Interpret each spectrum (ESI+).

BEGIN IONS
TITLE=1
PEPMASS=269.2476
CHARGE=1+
57.071 27 C4H9+
67.051 10
69.067 6
79.054 18 C6H7+
81.069 49 C6H9+
85.064 7 C5H9O+
93.068 10 C7H9+
95.085 100 C7H11+
97.097 14
99.077 10
107.082 14
109.105 31
121.101 5 C9H13+
123.116 17 C9H15+
137.134 25 C10H17+
163.150 12
247.054 10
252.934 8
END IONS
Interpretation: Composition C17H33O2+; not identified further. RT = 1557 s

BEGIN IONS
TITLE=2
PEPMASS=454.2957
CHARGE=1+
57.070 17 C4H9+
62.060 21 C2H8NO+
69.066 4
71.087 11 C5H11+
73.051 5
81.067 11
83.086 27 C6H11+
85.100 8 C6H13+
95.080 11
97.100 3
109.099 2
111.114 2
135.119 5
155.013 5
173.025 6
257.249 2
282.274 9
313.276 100 C19H37O3+
END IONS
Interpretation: [M+H]+ of LPE 16:0, C21H44NO7P (rule-based lipid annotation). RT = 1580 s

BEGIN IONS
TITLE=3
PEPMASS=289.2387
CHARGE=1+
55.054 28 C4H7+
57.035 13 C3H5O+
57.070 100 C4H9+
67.050 11
69.069 77 C5H9+
71.085 32 C5H11+
79.055 23 C6H7+
81.070 63 C6H9+
83.084 34 C6H11+
85.066 58 C5H9O+
85.094 46
95.084 15 C7H11+
97.100 17 C7H13+
107.085 15 C8H11+
109.096 21
185.129 24
271.045 18
271.222 20
END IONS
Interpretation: C16H33O4+; most likely C16H32O4 as [M+H]+. No structure assigned. RT = 1623 s

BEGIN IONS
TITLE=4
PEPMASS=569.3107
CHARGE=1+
55.051 10
83.088 8
95.084 8 C7H11+
97.098 21
98.982 100 H4O4P+
109.101 21 C8H13+
127.094 21
143.105 17 C8H15O2+
160.078 41
328.834 12
328.873 6
356.188 10
569.313 26 C26H50O11P+ precursor
END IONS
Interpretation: Composition C26H50O11P+; not identified further. Another ion of the same compound would help confirm this. RT = 1546 s

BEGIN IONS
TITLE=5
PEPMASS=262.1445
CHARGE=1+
105.070 5 C8H9+
127.052 4
145.070 1
146.053 2
161.098 23 C11H13O+
175.104 1
246.114 2 C14H16NO3+ loss of CH4
247.126 10
262.145 100 C15H20NO3+ precursor
END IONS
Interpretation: Composition C15H20NO3+; not identified further. Another ion of the same compound would help confirm this. RT = 1620 s

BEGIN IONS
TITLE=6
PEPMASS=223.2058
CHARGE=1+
55.055 6 C4H7+
67.059 8
69.068 3
71.081 3
81.068 13 C6H9+
83.085 7 C6H11+
93.070 10 C7H9+
97.097 12
107.087 10
109.100 8 C8H13+
114.097 1
123.117 100 C9H15+
135.116 43 C10H15+ loss of C5H12O
149.134 22 C11H17+ loss of C4H10O
150.846 1
153.092 1
205.196 13 C15H25+ loss of H2O
END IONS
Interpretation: Composition C15H27O+; not identified further. RT = 1594 s

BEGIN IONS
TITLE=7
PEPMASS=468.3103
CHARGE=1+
57.069 62 C4H9+
62.060 26 C2H8NO+
71.084 52 C5H11+
81.069 40 C6H9+
85.062 64
85.101 100 C6H13+
95.082 8
138.136 16
162.972 15
215.189 40
327.285 64 C20H39O3+
327.753 5
328.400 7
427.149 5
END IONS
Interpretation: [M+H]+ of LPE 17:0, C22H46NO7P (rule-based lipid annotation). RT = 1592 s

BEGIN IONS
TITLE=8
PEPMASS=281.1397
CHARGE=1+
55.018 23 C3H3O+
55.055 9 C4H7+
57.036 9
61.029 26 C2H5O2+
67.052 20
69.032 38 C4H5O+
73.061 5
79.051 12
83.049 16 C5H7O+
85.027 19 C4H5O2+
91.054 5 C7H7+
99.045 3
107.086 100 C8H11+
135.080 34 C9H11O+
136.040 4
136.948 7
147.062 3
151.113 9 C10H15O+
END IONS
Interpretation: Composition C15H21O5+; not identified further. RT = 1535 s.
Ranked candidates for C15H22O6 [M+H-H2O]+: Cc1ccc(C2OC(CO)C(O)C(C(O)CO)O2)cc1C 18%; Cc1ccc(C2OCC(O)C(C(O)C(O)CO)O2)cc1C 8%; other 74%

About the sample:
Organism: Nocardia sp.
Instrument: 6530A Q-TOF LC/MS
Preparation in this study: Bacterial extracts at 300 ng/uL, 2 uL injection, reverse phase C18 LC, positive electrospray ionization on an Agilent 6530A Q-TOF.
This injection: strain: CC227C; latitude and longitude as deposited: 26.59 N, 102.03 W
Study: Mexican Actinobacterial Isolates
Keywords: Streptomyces, Nocardia, Natural products
Repository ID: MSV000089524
